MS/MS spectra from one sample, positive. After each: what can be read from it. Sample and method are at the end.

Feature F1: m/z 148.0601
148.060   8 (precursor)
131.051   2
130.049   20 (C5H8NO3+ loss of H2O)
102.054   27 (C4H8NO2+ loss of CH2O2)
88.075   3
87.008   2
85.047   3
85.026   2
84.089   3
84.044   100 (C4H6NO+ loss of CH2O2 + H2O)
74.058   1
74.025   2
56.049   4 (C3H6N+ loss of C2H4O4)
45.033   1
41.038   4
[M+H]+ of glutamic acid (C5H9NO4); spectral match. NC(CCC(=O)O)C(=O)O. (Organic acids and derivatives / Carboxylic acids and derivatives). RT = 0.5 min

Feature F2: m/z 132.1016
87.042   6
86.096   100 (C5H12N+ loss of CH2O2)
86.060   21
69.069   43 (C5H9+ loss of CH5NO2)
61.028   4
58.064   9
57.057   5
45.032   4
44.049   88 (C2H6N+ loss of C4H8O2)
44.013   4
43.053   21 (C3H7+ loss of C3H7NO2)
43.018   4
41.038   34 (C3H5+ loss of C3H9NO2)
[M+H]+ of C6H13NO2. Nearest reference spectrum Leucine, CC(C)CC(N)C(=O)O; the fit is partial, so an isomer is as likely. Could also be Isoleucine (CCC(C)C(N)C(=O)O). Compound class: Organic acids and derivatives > Carboxylic acids and derivatives. RT = 0.6 min

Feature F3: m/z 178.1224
178.123   44 (precursor)
163.098   2
162.091   6 (C10H12NO+ loss of CH4)
160.113   3
134.155   3
134.096   100 (C9H12N+ loss of C2H4O)
119.072   19 (C8H9N+•)
118.064   25 (C8H8N+ loss of C3H8O)
117.070   4
117.056   2
115.053   2
107.085   1
105.070   2
92.050   4 (C6H6N+ loss of C5H10O)
91.054   5 (C7H7+ loss of C4H9NO)
77.039   1
68.047   1
67.054   2
55.053   1
45.033   26 (C2H5O+)
42.033   2
C11H16NO+; most likely C11H15NO as [M+H]+. No structure assigned. RT = 0.6 min

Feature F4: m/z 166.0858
136.055   5
133.999   2
120.079   9 (C8H10N+ loss of CH2O2)
103.092   2
103.054   60 (C8H7+ loss of CH5NO2)
96.960   6
92.055   6
91.053   14 (C7H7+ loss of C2H5NO2)
79.054   14 (C6H7+ loss of C3H5NO2)
77.072   4
77.038   100 (C6H5+ loss of C3H7NO2)
68.964   3
65.923   1
64.977   5
51.022   10 (C4H3+)
43.018   7 (C2H3O+)
40.969   2
The ion is C9H12NO2+. RT = 0.6 min

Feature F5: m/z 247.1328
168.092   39 (C13H12+•)
167.085   36 (C13H11+ loss of C2H8O3)
155.085   80 (C12H11+ loss of C3H8O3)
153.070   100 (C12H9+ loss of C3H10O3)
145.101   23 (C11H13+)
143.085   27 (C11H11+)
142.077   26 (C11H10+•)
141.070   90 (C11H9+)
131.085   18 (C10H11+)
130.077   29 (C10H10+•)
129.069   62 (C10H9+)
128.062   71 (C10H8+•)
127.054   22 (C10H7+)
117.069   31 (C9H9+)
116.061   27 (C9H8+•)
115.054   63 (C9H7+)
105.070   92 (C8H9+)
91.054   79 (C7H7+)
79.054   29 (C6H7+)
77.038   23 (C6H5+)
43.017   64 (C2H3O+)
41.038   33 (C3H5+)
The ion is C15H19O3+. RT = 0.9 min

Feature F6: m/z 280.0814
147.043   17 (C9H7O2+)
121.090   3
120.053   3
119.103   2
119.049   86 (C8H7O+)
92.059   3
91.090   3
91.054   100 (C7H7+)
65.038   21 (C5H5+)
55.055   1
The ion is C13H14NO6+. Likely class: Carboxylic acids and derivatives. RT = 1.1 min

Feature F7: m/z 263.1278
263.128   61 (precursor)
245.118   38 (C15H17O3+ loss of H2O)
227.105   27 (C15H15O2+ loss of 2 H2O)
217.123   39 (C14H17O2+ loss of CH2O2)
199.110   20 (C14H15O+ loss of CH2O2 + H2O)
189.127   100 (C13H17O+ loss of C2H2O3)
181.101   9 (C14H13+ loss of CH6O4)
177.089   10
175.112   24 (C12H15O+ loss of C3H4O3)
171.116   27 (C13H15+ loss of C2H4O4)
157.101   59 (C12H13+)
156.092   14 (C12H12+•)
155.085   10 (C12H11+)
151.111   35 (C10H15O+)
147.116   9 (C11H15+)
145.101   37 (C11H13+)
142.078   13 (C11H10+•)
133.066   11
131.085   15 (C10H11+)
107.085   19 (C8H11+)
105.070   13 (C8H9+)
85.027   24 (C4H5O2+)
C15H19O4+; most likely C15H18O4 as [M+H]+. No structure assigned. RT = 1.4 min

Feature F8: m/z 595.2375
595.237   48 (precursor)
536.219   3
535.582   1
535.366   1
535.215   100
448.167   6
447.267   1
447.163   76 (C21H28NaO9+)
429.152   5 (C21H26NaO8+)
359.146   2
355.152   7 (C19H24NaO5+)
285.111   2
269.115   1
267.099   8
250.088   1
249.089   20
223.109   3
203.052   32 (C6H12NaO6+)
179.082   1
157.102   3
111.042   14 (C4H8NaO2+)
111.005   10 (C3H4NaO3+)
C27H40NaO13+; most likely C27H40O13 as [M+Na]+. No structure assigned. Likely class: Prenol lipids. RT = 1.5 min

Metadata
Organism or sample type: Thapsia garganica
Preparation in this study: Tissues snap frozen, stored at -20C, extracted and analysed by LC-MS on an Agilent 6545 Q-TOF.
Study: Thapsia Chemical Defense
MassIVE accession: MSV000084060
